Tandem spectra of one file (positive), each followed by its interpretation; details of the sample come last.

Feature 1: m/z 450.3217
414.3005: 1.000 (C26H40NO3+) | 76.0396: 0.419 (C2H6NO2+) | 339.2685: 0.335 (C24H35O+) | 415.3038: 0.324 | 201.1643: 0.255 (C15H21+) | 158.0813: 0.255 (C7H12NO3+ (*C(C)CCC(=O)NCC(=O)O)) | 321.2578: 0.226 (C24H33+) | 175.1484: 0.172 (C13H19+) | 215.1796: 0.156 (C16H23+) | 161.1326: 0.151 (C12H17+) | 340.2720: 0.101 | 147.1172: 0.093 (C11H15+) | 149.1327: 0.088 (C11H17+) | 189.1645: 0.086 (C14H21+) | 81.0701: 0.080 (C6H9+) | 121.1013: 0.079 (C9H13+) | 135.1173: 0.076 (C10H15+) | 107.0857: 0.075 (C8H11+) | 133.1016: 0.073 (C10H13+) | 85.0649: 0.070 (C5H9O+) | 322.2611: 0.070 | 163.1119: 0.069 (C11H15O+) | 177.1275: 0.068 (C12H17O+) | 159.1171: 0.064 (C12H15+) | 163.1484: 0.061 (C12H19+) | 432.3107: 0.060 (C26H42NO4+) | 187.1485: 0.058 (C14H19+) | 238.1434: 0.056 (C13H20NO3+)
Result: Glycoursodeoxycholic acid, C26H43NO5, [M+H]+, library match (level 2). SMILES CC(CCC(=O)NCC(=O)O)C1CCC2C3C(O)CC4CC(O)CCC4(C)C3CCC12C. Observed at 4.3 min.

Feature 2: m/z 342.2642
85.0286: 1.000 (C4H5O2+) | 342.2642: 0.413 (C19H36NO4+ (precursor)) | 60.0813: 0.129 (C3H10N+) | 283.1907: 0.065 (C16H27O4+) | 163.1483: 0.053 (C12H19+) | 86.0319: 0.044 | 181.1590: 0.036 | 144.1023: 0.028 | 81.0701: 0.020 | 121.1016: 0.017 | 107.0857: 0.016 | 97.0650: 0.015 | 284.1937: 0.013 | 83.0858: 0.013 | 95.0857: 0.013
Result: [M+H]+ of CAR 12:1, C19H35NO4 (rule-based lipid annotation). Double-bond position and branching are not determined. Observed at 4.3 min.

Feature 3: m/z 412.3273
59.0496: 1.000 (C3H7O+) | 103.0755: 0.204 (C5H11O2+) | 89.0598: 0.187 (C4H9O2+) | 159.1381: 0.187 (C9H19O2+) | 57.0704: 0.134 (C4H9+) | 115.1119: 0.091 (C7H15O+) | 101.0963: 0.073 (C6H13O+) | 147.1019: 0.065 (C7H15O3+) | 173.1539: 0.063 (C10H21O2+) | 87.0806: 0.062 (C5H11O+) | 55.0548: 0.051 (C4H7+) | 145.1225: 0.048 (C8H17O2+) | 60.0530: 0.039 | 101.0598: 0.032 | 203.1644: 0.032 | 395.3009: 0.030 | 131.1072: 0.027 | 69.0703: 0.026 | 83.0857: 0.025 | 117.0913: 0.024 | 217.1801: 0.024 | 161.1176: 0.022 | 87.0443: 0.021 | 205.1442: 0.020 | 133.0864: 0.020 | 160.1415: 0.015 | 123.0418: 0.014 | 80.9481: 0.014
Result: Ion C20H46NO7+, likely [M+NH4]+ of C20H42O7; structure open. Class: Organooxygen compounds. Observed at 4.3 min.

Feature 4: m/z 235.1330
135.0809: 1.000 (C9H11O+) | 113.0599: 0.645 (C6H9O2+) | 107.0493: 0.446 (C7H7O+) | 165.0911: 0.292 (C10H13O2+) | 175.1121: 0.286 (C12H15O+) | 85.0650: 0.247 (C5H9O+) | 71.0495: 0.233 (C4H7O+) | 149.0601: 0.199 (C9H9O2+) | 235.1331: 0.141 (C14H19O3+ (precursor)) | 191.1075: 0.140 (C12H15O2+) | 136.0843: 0.100 | 69.0338: 0.098 (C4H5O+) | 161.0964: 0.091 (C11H13O+) | 95.0493: 0.083 (C6H7O+) | 147.0808: 0.078 (C10H11O+) | 177.0915: 0.077 (C11H13O2+) | 172.9778: 0.062 | 90.9767: 0.058 | 133.0651: 0.054 (C9H9O+) | 67.0546: 0.049 (C5H7+) | 176.1158: 0.048 | 121.0287: 0.046 (C7H5O2+) | 114.0636: 0.046 | 154.9672: 0.044 | 166.0948: 0.041 | 123.0808: 0.036 | 217.1218: 0.031 | 52.9247: 0.031
Result: The ion is C14H19O3+. Observed at 4.4 min.

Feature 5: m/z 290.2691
290.2691: 1.000 (C16H36NO3+ (precursor)) | 242.2480: 0.315 (C15H32NO+) | 122.0814: 0.073 (C4H12NO3+) | 74.0603: 0.064 (C3H8NO+) | 88.0758: 0.061 (C4H10NO+) | 243.2515: 0.056 | 56.0500: 0.042 (C3H6N+) | 58.0656: 0.039 (C3H8N+) | 118.0865: 0.034 (C5H12NO2+) | 57.0704: 0.028 (C4H9+) | 71.0859: 0.017 (C5H11+) | 272.2586: 0.017 (C16H34NO2+) | 86.0602: 0.013 (C4H8NO+) | 60.0448: 0.009 | 104.0707: 0.008 | 85.1012: 0.007 | 228.2327: 0.005
Result: The ion is C16H36NO3+. Observed at 4.4 min.

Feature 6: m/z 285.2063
285.2061: 1.000 (C16H29O4+ (precursor)) | 69.0702: 0.731 (C5H9+) | 135.1172: 0.390 (C10H15+) | 217.1436: 0.371 (C11H21O4+) | 153.1276: 0.273 (C10H17O+) | 199.1334: 0.121 (C11H19O3+) | 97.0649: 0.102 (C6H9O+) | 107.0857: 0.101 (C8H11+) | 267.1956: 0.094 (C16H27O3+) | 93.0700: 0.080 (C7H9+) | 249.1851: 0.069 (C16H25O2+) | 81.0701: 0.065 (C6H9+) | 95.0856: 0.065 (C7H11+) | 80.9480: 0.053 | 136.1205: 0.048 | 109.1013: 0.045 (C8H13+) | 121.1014: 0.045 (C9H13+) | 111.0806: 0.045 (C7H11O+) | 218.1471: 0.043 | 67.0546: 0.042 (C5H7+) | 163.1119: 0.041 | 70.0736: 0.039 | 167.0857: 0.037 | 83.0857: 0.035 (C6H11+) | 181.1227: 0.033 (C11H17O2+) | 79.0544: 0.033 (C6H7+) | 145.1016: 0.032 (C11H13+) | 154.1307: 0.031
Result: The ion is C16H29O4+. Observed at 4.4 min.

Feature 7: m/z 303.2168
285.2062: 1.000 (C16H29O4+) | 217.1436: 0.635 (C11H21O4+) | 135.1172: 0.522 (C10H15+) | 69.0702: 0.459 (C5H9+) | 153.1276: 0.363 (C10H17O+) | 286.2096: 0.220 | 199.1335: 0.156 (C11H19O3+) | 97.0649: 0.108 (C6H9O+) | 107.0857: 0.085 (C8H11+) | 81.0701: 0.078 (C6H9+) | 218.1470: 0.078 | 95.0856: 0.077 (C7H11+) | 90.9767: 0.064 | 267.1956: 0.061 (C16H27O3+) | 93.0700: 0.061 (C7H9+) | 136.1207: 0.059 | 154.1309: 0.050 | 121.1016: 0.046 (C9H13+) | 249.1851: 0.046 (C16H25O2+) | 163.1120: 0.045 (C11H15O+) | 111.0806: 0.045 (C7H11O+) | 83.0857: 0.043 (C6H11+) | 145.1015: 0.041 (C11H13+) | 181.1227: 0.039 | 109.1014: 0.039 | 67.0546: 0.038 | 111.1170: 0.037 | 79.0544: 0.035
Result: Ion C16H31O5+, likely [M+H]+ of C16H30O5; structure open. Observed at 4.4 min.
Candidates for C16H30O5 [M+H]+, with the chance of each: CC(C)(CO)COC(=O)CCCCCCCCCC(=O)O (in silico): 0.18; other: 0.82

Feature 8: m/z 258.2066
226.1803: 1.000 (C13H24NO2+) | 223.1695: 0.472 (C14H23O2+) | 241.1801: 0.279 (C14H25O3+) | 180.1749: 0.184 (C12H22N+) | 163.1482: 0.179 (C12H19+) | 187.1488: 0.170 (C14H19+) | 147.1171: 0.159 (C11H15+) | 121.1014: 0.158 (C9H13+) | 107.0858: 0.149 (C8H11+) | 81.0701: 0.148 (C6H9+) | 227.1839: 0.130 | 95.0856: 0.124 (C7H11+) | 208.1702: 0.113 (C13H22NO+) | 83.0856: 0.107 (C6H11+) | 62.9821: 0.093 | 181.1590: 0.089 (C12H21O+) | 131.0858: 0.087 (C10H11+) | 97.1012: 0.080 (C7H13+) | 173.1331: 0.080 (C13H17+) | 93.0700: 0.075 (C7H9+) | 97.0651: 0.069 (C6H9O+) | 224.1724: 0.065 | 109.1013: 0.059 (C8H13+) | 125.0965: 0.055 (C8H13O+) | 205.1587: 0.054 (C14H21O+) | 69.0703: 0.053 (C5H9+) | 168.0889: 0.046 | 164.1517: 0.044
Result: The ion is C14H28NO3+. Observed at 4.5 min.

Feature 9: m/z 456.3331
85.0286: 1.000 (C4H5O2+) | 456.3326: 0.688 (C25H46NO6+ (precursor)) | 59.0496: 0.582 (C3H7O+) | 60.0812: 0.332 (C3H10N+) | 277.2162: 0.281 (C18H29O2+) | 89.0598: 0.235 | 121.1014: 0.188 (C9H13+) | 135.1171: 0.169 (C10H15+) | 103.0755: 0.158 (C5H11O2+) | 81.0701: 0.125 (C6H9+) | 93.0700: 0.119 (C7H9+) | 67.0546: 0.114 (C5H7+) | 147.1019: 0.109 (C7H15O3+) | 379.2490: 0.102 (C22H35O5+) | 259.2063: 0.090 | 144.1024: 0.089 (C7H14NO2+) | 95.0856: 0.087 (C7H11+) | 69.0703: 0.076 (C5H9+) | 83.0858: 0.071 (C6H11+) | 109.1014: 0.066 (C8H13+) | 87.0442: 0.057 (C4H7O2+) | 107.0856: 0.056 (C8H11+) | 361.2379: 0.048 (C22H33O4+) | 97.0650: 0.047 (C6H9O+) | 57.0340: 0.047 (C3H5O+) | 149.1327: 0.046 (C11H17+) | 133.1017: 0.045 (C10H13+) | 136.1206: 0.043
Result: [M+H]+ of CAR 18:2;O2, C25H45NO6 (rule-based lipid annotation). Observed at 4.5 min.

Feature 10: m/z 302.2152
165.1640: 1.000 (C12H21+) | 189.1642: 0.805 (C14H21+) | 81.0701: 0.585 (C6H9+) | 95.0856: 0.569 (C7H11+) | 109.1014: 0.492 (C8H13+) | 207.1747: 0.484 (C14H23O+) | 267.1953: 0.294 | 285.1884: 0.266 (C16H29O2S+) | 133.1017: 0.265 (C10H13+) | 119.0859: 0.251 (C9H11+) | 83.0857: 0.246 (C6H11+) | 123.1170: 0.234 (C9H15+) | 69.0702: 0.233 (C5H9+) | 121.1015: 0.226 (C9H13+) | 285.2064: 0.225 | 107.0857: 0.202 (C8H11+) | 67.0546: 0.187 (C5H7+) | 97.1013: 0.186 (C7H13+) | 147.1172: 0.182 (C11H15+) | 149.1328: 0.168 (C11H17+) | 249.1852: 0.165 | 93.0700: 0.151 (C7H9+) | 97.0650: 0.151 (C6H9O+) | 190.1678: 0.126 | 226.1803: 0.113 (C13H24NO2+) | 163.1483: 0.112 (C12H19+) | 286.1916: 0.110 | 123.0807: 0.110 (C8H11O+)
Result: Tentative composition C16H32NO2S+. Observed at 4.5 min.

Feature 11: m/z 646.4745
89.0598: 1.000 (C4H9O2+) | 59.0496: 0.469 (C3H7O+) | 145.1226: 0.320 (C8H17O2+) | 101.0963: 0.257 (C6H13O+) | 57.0704: 0.256 (C4H9+) | 159.1380: 0.200 (C9H19O2+) | 55.0548: 0.159 (C4H7+) | 133.0864: 0.149 (C6H13O3+) | 103.0755: 0.137 (C5H11O2+) | 203.1647: 0.117 (C11H23O3+) | 131.1068: 0.097 (C7H15O2+) | 83.0858: 0.094 (C6H11+) | 87.0806: 0.093 (C5H11O+) | 189.1488: 0.078 (C10H21O3+) | 87.0443: 0.071 (C4H7O2+) | 147.1019: 0.058 (C7H15O3+) | 101.0599: 0.051 (C5H9O2+) | 73.0651: 0.048 (C4H9O+) | 117.0913: 0.046 (C6H13O2+) | 90.0631: 0.043 | 177.1124: 0.042 (C8H17O4+) | 175.1331: 0.037 | 69.0702: 0.035 | 129.0913: 0.033 | 85.0648: 0.023 | 146.1258: 0.021 | 73.0287: 0.021 | 561.4992: 0.018
Result: Ion C31H68NO12+, likely [M+NH4]+ of C31H64O12; structure open. Class: Organooxygen compounds. Observed at 4.5 min.

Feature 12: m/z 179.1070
179.1069: 1.000 (C11H15O2+ (precursor)) | 57.0340: 0.610 (C3H5O+) | 111.9684: 0.533 | 123.0807: 0.230 (C8H11O+) | 139.9636: 0.226 | 151.0757: 0.220 (C9H11O2+) | 155.9748: 0.173 | 137.0966: 0.128 (C9H13O+) | 157.9739: 0.122 | 121.1013: 0.106 (C9H13+) | 85.0286: 0.086 (C4H5O2+) | 129.9791: 0.084 | 116.9720: 0.083 | 140.0688: 0.065 | 162.0752: 0.063 | 66.9215: 0.057 | 113.9640: 0.056 | 96.9377: 0.055 | 97.0283: 0.053 (C5H5O2+) | 131.9745: 0.050 | 88.9525: 0.050 | 155.9281: 0.045 | 60.0278: 0.041
Result: Ion C11H15O2+, likely [M+H]+ of C11H14O2; structure open. Observed at 4.5 min.

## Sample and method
Source: Homo sapiens
MS platform: Q Exactive
Study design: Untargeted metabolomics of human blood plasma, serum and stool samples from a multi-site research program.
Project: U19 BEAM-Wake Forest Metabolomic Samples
Keywords: Serum, Plasma, Fecal
Accession: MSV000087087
